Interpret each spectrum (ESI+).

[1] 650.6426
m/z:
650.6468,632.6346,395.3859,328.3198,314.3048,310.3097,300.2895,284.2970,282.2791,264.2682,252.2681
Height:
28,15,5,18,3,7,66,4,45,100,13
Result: Lipid: Cer 18:1;O2/24:0 (C42H83NO3, [M+H]+). tR 25.1 min.
Peak assignments: 650.6468: precursor; 632.6346: C42H82NO2+ (H2O lost); 328.3198: C20H42NO2+; 310.3097: C20H40NO+; 300.2895: C18H38NO2+; 282.2791: C18H36NO+; 264.2682: C18H34N+; 252.2681: C17H34N+

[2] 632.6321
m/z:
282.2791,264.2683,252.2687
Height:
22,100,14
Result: The ion is C42H82NO2+. Class: Sphingolipids. tR 25.2 min.
Peak assignments: 282.2791: C18H36NO+; 264.2683: C18H34N+; 252.2687: C17H34N+

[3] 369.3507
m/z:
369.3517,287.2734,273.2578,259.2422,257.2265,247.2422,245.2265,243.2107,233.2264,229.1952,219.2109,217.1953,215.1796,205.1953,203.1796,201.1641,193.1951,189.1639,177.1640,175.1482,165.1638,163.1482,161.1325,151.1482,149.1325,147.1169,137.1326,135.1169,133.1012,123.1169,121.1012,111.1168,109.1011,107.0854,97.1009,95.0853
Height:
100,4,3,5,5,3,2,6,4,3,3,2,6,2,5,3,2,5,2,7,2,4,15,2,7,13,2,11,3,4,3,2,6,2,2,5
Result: The ion is C27H45+. Class: Steroids and steroid derivatives. tR 25.3 min.
Peak assignments: 369.3517: precursor; 287.2734: C21H35+ (C6H10 lost); 273.2578: C20H33+ (C7H12 lost); 259.2422: C19H31+; 257.2265: C19H29+; 247.2422: C18H31+; 245.2265: C18H29+; 243.2107: C18H27+; 233.2264: C17H29+; 229.1952: C17H25+; 219.2109: C16H27+; 217.1953: C16H25+; 215.1796: C16H23+; 205.1953: C15H25+; 203.1796: C15H23+; 201.1641: C15H21+; 193.1951: C14H25+; 189.1639: C14H21+; 177.1640: C13H21+; 175.1482: C13H19+; 165.1638: C12H21+; 163.1482: C12H19+; 161.1325: C12H17+; 151.1482: C11H19+; 149.1325: C11H17+; 147.1169: C11H15+; 137.1326: C10H17+; 135.1169: C10H15+; 133.1012: C10H13+; 123.1169: C9H15+; 121.1012: C9H13+; 111.1168: C8H15+; 109.1011: C8H13+; 107.0854: C8H11+; 97.1009: C7H13+; 95.0853: C7H11+

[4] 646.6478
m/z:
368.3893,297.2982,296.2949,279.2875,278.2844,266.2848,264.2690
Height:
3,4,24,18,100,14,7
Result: The ion is C43H84NO2+. Class: Sphingolipids. tR 25.3 min.
Peak assignments: 296.2949: C19H38NO+; 278.2844: C19H36N+; 266.2848: C18H36N+; 264.2690: C18H34N+

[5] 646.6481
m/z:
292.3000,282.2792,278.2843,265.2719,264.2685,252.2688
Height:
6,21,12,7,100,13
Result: ceramide; Cer 18:1;O2/25:0; C43H85NO3; [M+H-H2O]+. tR 25.5 min.
Peak assignments: 292.3000: C20H38N+; 282.2792: C18H36NO+; 278.2843: C19H36N+; 264.2685: C18H34N+; 252.2688: C17H34N+

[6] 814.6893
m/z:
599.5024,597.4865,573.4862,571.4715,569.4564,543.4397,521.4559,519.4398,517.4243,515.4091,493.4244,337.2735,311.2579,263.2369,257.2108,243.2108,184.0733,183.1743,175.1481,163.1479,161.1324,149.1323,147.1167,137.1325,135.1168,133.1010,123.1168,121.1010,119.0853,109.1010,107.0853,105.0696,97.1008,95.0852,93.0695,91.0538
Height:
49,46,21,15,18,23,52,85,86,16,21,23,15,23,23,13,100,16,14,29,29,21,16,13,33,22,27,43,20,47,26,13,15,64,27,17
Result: Lipid: TG 48:5 (C51H88O6, [M+NH4]+). tR 25.7 min.
Peak assignments: 599.5024: C39H67O4+; 597.4865: C39H65O4+; 573.4862: C37H65O4+; 571.4715: C37H63O4+; 569.4564: C37H61O4+; 543.4397: C35H59O4+; 521.4559: C33H61O4+; 519.4398: C33H59O4+; 517.4243: C33H57O4+; 515.4091: C33H55O4+; 493.4244: C31H57O4+; 337.2735: C21H37O3+; 311.2579: C19H35O3+; 263.2369: C18H31O+; 257.2108: C15H29O3+; 243.2108: C18H27+; 183.1743: C12H23O+; 175.1481: C13H19+; 163.1479: C12H19+; 161.1324: C12H17+; 149.1323: C11H17+; 147.1167: C11H15+; 137.1325: C10H17+; 135.1168: C10H15+; 133.1010: C10H13+; 123.1168: C9H15+; 121.1010: C9H13+; 119.0853: C9H11+; 109.1010: C8H13+; 107.0853: C8H11+; 105.0696: C8H9+; 97.1008: C7H13+; 95.0852: C7H11+; 93.0695: C7H9+; 91.0538: C7H7+

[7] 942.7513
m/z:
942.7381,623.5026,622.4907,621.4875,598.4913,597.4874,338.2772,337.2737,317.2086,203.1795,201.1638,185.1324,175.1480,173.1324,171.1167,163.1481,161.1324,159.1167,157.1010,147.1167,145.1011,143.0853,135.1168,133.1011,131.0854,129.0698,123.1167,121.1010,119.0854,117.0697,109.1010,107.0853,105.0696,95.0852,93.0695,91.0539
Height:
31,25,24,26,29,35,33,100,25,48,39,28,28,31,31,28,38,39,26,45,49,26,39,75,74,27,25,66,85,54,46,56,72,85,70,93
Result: triacylglycerol; TG 58:11; C61H96O6; [M+NH4]+. tR 26.0 min.
Peak assignments: 623.5026: C41H67O4+; 621.4875: C41H65O4+; 597.4874: C39H65O4+; 337.2737: C21H37O3+; 203.1795: C15H23+; 201.1638: C15H21+; 185.1324: C14H17+; 175.1480: C13H19+; 173.1324: C13H17+; 171.1167: C13H15+; 163.1481: C12H19+; 161.1324: C12H17+; 159.1167: C12H15+; 157.1010: C12H13+; 147.1167: C11H15+; 145.1011: C11H13+; 143.0853: C11H11+; 135.1168: C10H15+; 133.1011: C10H13+; 131.0854: C10H11+; 129.0698: C10H9+; 123.1167: C9H15+; 121.1010: C9H13+; 119.0854: C9H11+; 117.0697: C9H9+; 109.1010: C8H13+; 107.0853: C8H11+; 105.0696: C8H9+; 95.0852: C7H11+; 93.0695: C7H9+; 91.0539: C7H7+

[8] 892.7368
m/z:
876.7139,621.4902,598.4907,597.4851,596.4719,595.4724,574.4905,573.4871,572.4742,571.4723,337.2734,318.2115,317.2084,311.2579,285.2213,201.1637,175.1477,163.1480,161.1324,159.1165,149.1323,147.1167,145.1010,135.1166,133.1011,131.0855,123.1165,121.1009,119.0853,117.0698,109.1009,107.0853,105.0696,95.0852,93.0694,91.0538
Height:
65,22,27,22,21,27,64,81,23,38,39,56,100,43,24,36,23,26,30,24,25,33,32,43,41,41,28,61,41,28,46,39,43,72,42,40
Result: [M+NH4]+ of TG 54:8, C57H94O6 (rule-based lipid annotation). tR 26.0 min.
Peak assignments: 597.4851: C39H65O4+; 595.4724: C39H63O4+; 573.4871: C37H65O4+; 571.4723: C37H63O4+; 337.2734: C21H37O3+; 311.2579: C19H35O3+; 285.2213: C20H29O+; 201.1637: C15H21+; 175.1477: C13H19+; 163.1480: C12H19+; 161.1324: C12H17+; 159.1165: C12H15+; 149.1323: C11H17+; 147.1167: C11H15+; 145.1010: C11H13+; 135.1166: C10H15+; 133.1011: C10H13+; 131.0855: C10H11+; 123.1165: C9H15+; 121.1009: C9H13+; 119.0853: C9H11+; 117.0698: C9H9+; 109.1009: C8H13+; 107.0853: C8H11+; 105.0696: C8H9+; 95.0852: C7H11+; 93.0694: C7H9+; 91.0538: C7H7+

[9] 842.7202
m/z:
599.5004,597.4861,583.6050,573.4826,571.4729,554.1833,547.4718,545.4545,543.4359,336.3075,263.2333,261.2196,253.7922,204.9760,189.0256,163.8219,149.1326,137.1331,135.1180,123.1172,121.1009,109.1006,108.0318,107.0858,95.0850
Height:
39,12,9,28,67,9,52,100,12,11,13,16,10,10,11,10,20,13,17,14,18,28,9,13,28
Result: triacylglycerol; TG 50:5; C53H92O6; [M+NH4]+. tR 26.1 min.
Peak assignments: 599.5004: C39H67O4+; 597.4861: C39H65O4+; 571.4729: C37H63O4+; 547.4718: C35H63O4+; 545.4545: C35H61O4+; 189.0256: C6H7NO6+•; 149.1326: C11H17+; 137.1331: C10H17+; 123.1172: C9H15+; 121.1009: C9H13+; 109.1006: C8H13+; 107.0858: C8H11+; 95.0850: C7H11+

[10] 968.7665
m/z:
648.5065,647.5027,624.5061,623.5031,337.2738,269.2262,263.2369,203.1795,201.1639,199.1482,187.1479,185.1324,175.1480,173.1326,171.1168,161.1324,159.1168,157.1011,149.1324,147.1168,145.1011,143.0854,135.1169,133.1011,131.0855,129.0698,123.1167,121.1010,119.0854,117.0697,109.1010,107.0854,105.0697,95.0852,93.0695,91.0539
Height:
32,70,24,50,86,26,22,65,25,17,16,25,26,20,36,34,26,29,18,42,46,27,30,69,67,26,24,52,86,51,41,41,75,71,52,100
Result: Level 3: TG 60:12 | C63H98O6 | [M+NH4]+. tR 26.2 min.
Peak assignments: 647.5027: C43H67O4+; 623.5031: C41H67O4+; 337.2738: C21H37O3+; 269.2262: C20H29+; 263.2369: C18H31O+; 203.1795: C15H23+; 201.1639: C15H21+; 199.1482: C15H19+; 187.1479: C14H19+; 185.1324: C14H17+; 175.1480: C13H19+; 173.1326: C13H17+; 171.1168: C13H15+; 161.1324: C12H17+; 159.1168: C12H15+; 157.1011: C12H13+; 149.1324: C11H17+; 147.1168: C11H15+; 145.1011: C11H13+; 143.0854: C11H11+; 135.1169: C10H15+; 133.1011: C10H13+; 131.0855: C10H11+; 129.0698: C10H9+; 123.1167: C9H15+; 121.1010: C9H13+; 119.0854: C9H11+; 117.0697: C9H9+; 109.1010: C8H13+; 107.0854: C8H11+; 105.0697: C8H9+; 95.0852: C7H11+; 93.0695: C7H9+; 91.0539: C7H7+

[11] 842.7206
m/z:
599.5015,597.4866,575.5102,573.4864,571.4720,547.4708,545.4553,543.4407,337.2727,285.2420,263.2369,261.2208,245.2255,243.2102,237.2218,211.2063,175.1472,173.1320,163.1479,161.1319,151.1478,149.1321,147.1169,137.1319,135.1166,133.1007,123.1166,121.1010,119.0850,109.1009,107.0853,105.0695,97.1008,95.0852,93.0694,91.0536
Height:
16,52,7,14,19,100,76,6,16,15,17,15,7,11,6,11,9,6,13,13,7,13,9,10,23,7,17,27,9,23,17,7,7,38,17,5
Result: Level 3: TG 50:5 | C53H92O6 | [M+NH4]+. tR 26.2 min.
Peak assignments: 599.5015: C39H67O4+; 597.4866: C39H65O4+; 573.4864: C37H65O4+; 571.4720: C37H63O4+; 547.4708: C35H63O4+; 545.4553: C35H61O4+; 543.4407: C35H59O4+; 337.2727: C21H37O3+; 285.2420: C17H33O3+; 263.2369: C18H31O+; 261.2208: C18H29O+; 245.2255: C18H29+; 243.2102: C18H27+; 237.2218: C16H29O+; 211.2063: C14H27O+; 175.1472: C13H19+; 173.1320: C13H17+; 163.1479: C12H19+; 161.1319: C12H17+; 151.1478: C11H19+; 149.1321: C11H17+; 147.1169: C11H15+; 137.1319: C10H17+; 135.1166: C10H15+; 133.1007: C10H13+; 123.1166: C9H15+; 121.1010: C9H13+; 119.0850: C9H11+; 109.1009: C8H13+; 107.0853: C8H11+; 105.0695: C8H9+; 97.1008: C7H13+; 95.0852: C7H11+; 93.0694: C7H9+; 91.0536: C7H7+

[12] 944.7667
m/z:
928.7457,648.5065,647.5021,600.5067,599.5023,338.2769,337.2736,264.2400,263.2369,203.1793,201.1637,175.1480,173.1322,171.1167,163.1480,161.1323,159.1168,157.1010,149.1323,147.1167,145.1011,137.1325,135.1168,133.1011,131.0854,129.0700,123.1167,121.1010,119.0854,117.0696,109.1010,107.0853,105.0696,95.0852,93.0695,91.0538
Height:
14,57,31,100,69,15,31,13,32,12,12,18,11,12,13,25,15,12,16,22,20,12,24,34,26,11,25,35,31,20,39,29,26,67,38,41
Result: Lipid: TG 58:10 (C61H98O6, [M+NH4]+). tR 26.3 min.
Peak assignments: 647.5021: C43H67O4+; 599.5023: C39H67O4+; 337.2736: C21H37O3+; 263.2369: C18H31O+; 203.1793: C15H23+; 201.1637: C15H21+; 175.1480: C13H19+; 173.1322: C13H17+; 171.1167: C13H15+; 163.1480: C12H19+; 161.1323: C12H17+; 159.1168: C12H15+; 157.1010: C12H13+; 149.1323: C11H17+; 147.1167: C11H15+; 145.1011: C11H13+; 137.1325: C10H17+; 135.1168: C10H15+; 133.1011: C10H13+; 131.0854: C10H11+; 129.0700: C10H9+; 123.1167: C9H15+; 121.1010: C9H13+; 119.0854: C9H11+; 117.0696: C9H9+; 109.1010: C8H13+; 107.0853: C8H11+; 105.0696: C8H9+; 95.0852: C7H11+; 93.0695: C7H9+; 91.0538: C7H7+

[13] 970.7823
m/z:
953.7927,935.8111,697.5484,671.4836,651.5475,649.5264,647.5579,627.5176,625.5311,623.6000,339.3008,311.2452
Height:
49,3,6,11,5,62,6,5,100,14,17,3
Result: The ion is C63H104NO6+. Class: Glycerolipids. tR 26.6 min.
Peak assignments: 651.5475: C47H71O+; 649.5264: C39H71NO6+•; 647.5579: C41H75O5+; 625.5311: C45H69O+; 623.6000: C43H77NO+•

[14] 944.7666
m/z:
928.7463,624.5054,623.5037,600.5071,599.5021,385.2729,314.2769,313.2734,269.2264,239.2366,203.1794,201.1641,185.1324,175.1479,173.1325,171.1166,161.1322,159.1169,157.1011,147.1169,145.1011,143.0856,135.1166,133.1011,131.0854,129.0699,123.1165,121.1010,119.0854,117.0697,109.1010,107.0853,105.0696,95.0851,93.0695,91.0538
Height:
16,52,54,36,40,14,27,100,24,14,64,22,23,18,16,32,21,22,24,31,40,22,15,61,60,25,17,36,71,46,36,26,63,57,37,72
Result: Ion C61H102NO6+, likely [M+NH4]+ of C61H98O6; structure open. Class: Glycerolipids. tR 26.6 min.
Peak assignments: 623.5037: C41H67O4+; 599.5021: C39H67O4+; 385.2729: C25H37O3+; 313.2734: C19H37O3+; 269.2264: C20H29+; 239.2366: C16H31O+; 203.1794: C15H23+; 201.1641: C15H21+; 185.1324: C14H17+; 175.1479: C13H19+; 173.1325: C13H17+; 171.1166: C13H15+; 161.1322: C12H17+; 159.1169: C12H15+; 157.1011: C12H13+; 147.1169: C11H15+; 145.1011: C11H13+; 143.0856: C11H11+; 135.1166: C10H15+; 133.1011: C10H13+; 131.0854: C10H11+; 129.0699: C10H9+; 123.1165: C9H15+; 121.1010: C9H13+; 119.0854: C9H11+; 117.0697: C9H9+; 109.1010: C8H13+; 107.0853: C8H11+; 105.0696: C8H9+; 95.0851: C7H11+; 93.0695: C7H9+; 91.0538: C7H7+

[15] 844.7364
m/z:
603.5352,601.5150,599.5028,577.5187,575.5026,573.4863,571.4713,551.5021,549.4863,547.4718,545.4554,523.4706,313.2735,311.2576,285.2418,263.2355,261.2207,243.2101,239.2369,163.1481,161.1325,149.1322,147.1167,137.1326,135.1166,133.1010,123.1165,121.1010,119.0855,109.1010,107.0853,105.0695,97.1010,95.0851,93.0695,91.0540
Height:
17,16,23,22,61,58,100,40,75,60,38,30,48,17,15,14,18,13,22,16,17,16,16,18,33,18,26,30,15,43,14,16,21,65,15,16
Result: Level 3: TG 50:4 | C53H94O6 | [M+NH4]+. tR 26.9 min.
Peak assignments: 603.5352: C39H71O4+; 599.5028: C39H67O4+; 577.5187: C37H69O4+; 575.5026: C37H67O4+; 573.4863: C37H65O4+; 571.4713: C37H63O4+; 551.5021: C35H67O4+; 549.4863: C35H65O4+; 547.4718: C35H63O4+; 545.4554: C35H61O4+; 523.4706: C33H63O4+; 313.2735: C19H37O3+; 311.2576: C19H35O3+; 285.2418: C17H33O3+; 261.2207: C18H29O+; 243.2101: C18H27+; 239.2369: C16H31O+; 163.1481: C12H19+; 161.1325: C12H17+; 149.1322: C11H17+; 147.1167: C11H15+; 137.1326: C10H17+; 135.1166: C10H15+; 133.1010: C10H13+; 123.1165: C9H15+; 121.1010: C9H13+; 119.0855: C9H11+; 109.1010: C8H13+; 107.0853: C8H11+; 105.0695: C8H9+; 97.1010: C7H13+; 95.0851: C7H11+; 93.0695: C7H9+; 91.0540: C7H7+

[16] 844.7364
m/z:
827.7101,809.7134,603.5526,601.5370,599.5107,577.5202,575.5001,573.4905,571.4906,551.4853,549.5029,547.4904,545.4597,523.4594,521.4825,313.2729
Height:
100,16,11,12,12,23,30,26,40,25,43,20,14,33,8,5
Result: The ion is C53H98NO6+. Class: Glycerolipids. tR 26.9 min.
Peak assignments: 827.7101: C53H95O6+ (NH3 lost); 577.5202: C37H69O4+; 571.4906: C34H67O6+; 547.4904: C32H67O6+; 313.2729: C19H37O3+

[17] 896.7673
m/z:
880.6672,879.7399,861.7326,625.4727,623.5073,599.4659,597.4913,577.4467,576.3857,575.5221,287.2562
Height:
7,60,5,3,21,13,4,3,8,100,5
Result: Best ion formula, uncertain: C57H102NO6+. tR 27.0 min.
Peak assignments: 879.7399: C57H99O6+ (NH3 lost); 861.7326: C57H97O5+ (H2O + NH3 lost); 599.4659: C38H63O5+; 575.5221: C34H71O6+

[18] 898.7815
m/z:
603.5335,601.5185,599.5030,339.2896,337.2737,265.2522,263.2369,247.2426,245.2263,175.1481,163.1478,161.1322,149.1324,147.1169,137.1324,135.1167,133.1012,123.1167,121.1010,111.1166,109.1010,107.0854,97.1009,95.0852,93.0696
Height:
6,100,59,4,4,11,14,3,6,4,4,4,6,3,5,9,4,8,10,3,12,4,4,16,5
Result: Level 3: TG 54:5 | C57H100O6 | [M+NH4]+. tR 27.1 min.
Peak assignments: 603.5335: C39H71O4+; 601.5185: C39H69O4+; 599.5030: C39H67O4+; 339.2896: C21H39O3+; 337.2737: C21H37O3+; 265.2522: C18H33O+; 263.2369: C18H31O+; 245.2263: C18H29+; 163.1478: C12H19+; 149.1324: C11H17+; 137.1324: C10H17+; 135.1167: C10H15+; 123.1167: C9H15+; 121.1010: C9H13+; 109.1010: C8H13+; 107.0854: C8H11+; 95.0852: C7H11+; 93.0696: C7H9+

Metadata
Species: Homo sapiens
Method: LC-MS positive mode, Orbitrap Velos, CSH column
Material: plasma
Extract: modified Folch chloroform/methanol
Study: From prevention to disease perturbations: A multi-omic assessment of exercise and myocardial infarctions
